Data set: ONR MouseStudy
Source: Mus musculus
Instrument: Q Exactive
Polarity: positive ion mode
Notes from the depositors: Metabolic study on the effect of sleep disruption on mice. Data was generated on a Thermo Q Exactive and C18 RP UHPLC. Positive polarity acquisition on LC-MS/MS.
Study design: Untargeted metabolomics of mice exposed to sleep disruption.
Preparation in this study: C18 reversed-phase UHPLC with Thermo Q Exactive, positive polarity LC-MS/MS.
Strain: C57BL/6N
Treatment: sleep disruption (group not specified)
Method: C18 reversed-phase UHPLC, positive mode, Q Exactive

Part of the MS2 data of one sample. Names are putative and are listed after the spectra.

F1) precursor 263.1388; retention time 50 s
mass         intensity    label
55.055       7            C4H7+
70.065       2            C4H8N+
72.081       2            C4H10N+
81.034       3            C5H5O+
83.049       4            C5H7O+
84.081       5            C5H10N+
86.096       1            C5H12N+
101.060      10           C5H9O2+
145.076      4            C9H9N2+
163.087      29           C9H11N2O+
164.090      4
164.107      3            C10H14NO+ loss of C4H5NO2
182.129      29
217.133      1
218.084      2
246.076      2
246.115      2
263.139      100          precursor
F2) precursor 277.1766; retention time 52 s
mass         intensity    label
70.066       15           C4H8N+
72.081       14           C4H10N+
82.065       6            C5H8N+
84.081       19           C5H10N+
86.060       7            C4H8NO+
86.097       11           C5H12N+
100.076      67           C5H10NO+
116.070      6            C5H10NO2+
118.086      100          C5H12NO2+
119.089      6
136.076      8            C8H10NO+
161.107      7            C10H13N2+
185.107      14
186.112      8            C9H16NO3+ loss of C3H9NO2
214.107      20           C10H16NO4+ loss of C2H9NO
231.113      40
259.164      6            C12H23N2O4+ loss of H2O
277.178      28           precursor
F3) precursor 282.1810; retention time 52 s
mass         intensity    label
70.065       29           C4H8N+
72.081       14           C4H10N+
83.061       17           C4H7N2+
84.081       51           C5H10N+
86.097       14           C5H12N+
87.044       14           C4H7O2+
101.060      18           C5H9O2+
110.071      51           C5H8N3+
112.076      15
120.081      13           C8H10N+
130.086      32           C6H12NO2+
136.087      13           C7H10N3+
154.086      18           C8H12NO2+
156.077      13           C6H10N3O2+
183.113      31           C9H15N2O2+ loss of C5H9NO
223.108      12           C11H15N2O3+ loss of C3H9N
236.176      42           C13H22N3O+ loss of CH2O2
282.181      100          precursor
F4) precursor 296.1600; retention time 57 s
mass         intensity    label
55.055       21           C4H7+
70.065       65           C4H8N+
72.081       27           C4H10N+
84.081       100          C5H10N+
86.096       44           C5H12N+
101.060      35           C5H9O2+
114.066      21           C4H8N3O+
120.081      26           C8H10N+
122.071      52           C6H8N3+
130.086      22           C6H12NO2+
162.091      49           C10H12NO+
183.113      34           C9H15N2O2+
195.112      19           C10H15N2O2+
231.029      28
248.056      29
250.108      37           C13H16NO4+ loss of CH6N2
278.149      28           C14H20N3O3+ loss of H2O
296.159      45           precursor
F5) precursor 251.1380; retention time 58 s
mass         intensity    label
55.055       8            C4H7+
70.065       27           C4H8N+
72.081       8            C4H10N+
83.049       7            C5H7O+
84.081       26           C5H10N+
86.097       17           C5H12N+
101.060      14           C5H9O2+
104.107      38           C5H14NO+
112.076      13           C6H10NO+
114.066      9
120.081      16           C8H10N+
132.102      7            C6H14NO2+
147.044      4            C9H7O2+
152.107      30           C9H14NO+ loss of C4H5NO2
206.117      17           C12H16NO2+ loss of CH3NO
233.127      10           C13H17N2O2+ loss of H2O
234.111      22           C13H16NO3+ loss of NH3
251.139      100          precursor
F6) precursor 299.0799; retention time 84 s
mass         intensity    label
61.011       84           C2H5S+
69.034       6            C4H5O+
70.065       12
72.081       5
75.027       39           C3H7S+
84.081       17
86.097       10
97.029       41           C5H5O2+
103.021      10           C4H7OS+
116.071      10
120.081      4
130.086      4
137.046      21           C5H5N4O+
145.032      69           C6H9O2S+
146.035      6
163.042      100          C6H11O3S+
164.046      9
207.113      4
F7) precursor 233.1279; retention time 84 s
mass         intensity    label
56.050       7            C3H6N+
70.065       12           C4H8N+
74.060       39           C3H8NO+
81.070       7            C6H9+
84.081       18           C5H10N+
84.960       9
86.097       15           C5H12N+
102.055      100          C4H8NO2+
114.067      11
132.102      9
134.097      6            C9H12N+ loss of C4H5NO2
146.060      31           C9H8NO+ loss of C4H9NO
151.075      5            C9H11O2+ loss of C4H6N2
155.070      8
187.144      7
188.071      80           C11H10NO2+ loss of C2H7N
189.074      10
233.128      41           precursor
F8) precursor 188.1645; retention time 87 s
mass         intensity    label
55.055       11           C4H7+
55.935       1
59.050       2            C3H7O+
71.086       4            C5H11+
83.049       5            C5H7O+
88.112       17           C5H14N+
100.076      21           C5H10NO+ loss of C5H12O
101.060      34           C5H9O2+ loss of C5H13N
102.063      2
123.945      1
126.128      2
142.159      1
146.060      1
163.940      1
170.154      6
188.165      100          precursor

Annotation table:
F1 (263.1388): Ion formula probably C14H19N2O3+. Another ion of the same compound would help confirm this.
F2 (277.1766): C12H25N2O5+; most likely C12H24N2O5 as [M+H]+. No structure assigned. Likely class: Carboxylic acids and derivatives.
F3 (282.1810): C14H24N3O3+; most likely C14H23N3O3 as [M+H]+. No structure assigned.
Possible structures for C14H23N3O3 [M+H]+ (probability): His-C8:0, CCCCCCCC(=O)NC(Cc1ncc[nH]1)C(=O)O: 15% | 3-(1H-imidazol-5-yl)-2-(octanoylamino)propanoic acid, CCCCCCCC(=O)NC(Cc1cnc[nH]1)C(=O)O: 5% | something else: 80%
F4 (296.1600): C14H22N3O4+; most likely C14H21N3O4 as [M+H]+. No structure assigned.
F5 (251.1380): The ion is best explained as C13H19N2O3+.
F6 (299.0799): Formula C11H14N4O4S, ion [M+H]+. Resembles 5'-Methylthioinosine (CSCC1OC(n2cnc3c(=O)nc[nH]c32)C(O)C1O) but not peak for peak; possibly an isomer.
F7 (233.1279): C13H17N2O2+; most likely C13H16N2O2 as [M+H]+. No structure assigned.
Possible structures for C13H16N2O2 [M+H]+ (probability): 2-(dimethylamino)-3-(1H-indol-3-yl)propanoic acid, CN(C)C(Cc1c[nH]c2ccccc12)C(=O)O: 28% | something else: 72%
F8 (188.1645): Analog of 4-aminovaleric acid betaine (CC(CCC(=O)[O-])[N+](C)(C)C); mass difference +28.0313, +C2H4. Likely C10H21NO2, observed as [M+H]+. The formula is firmer than the structure.
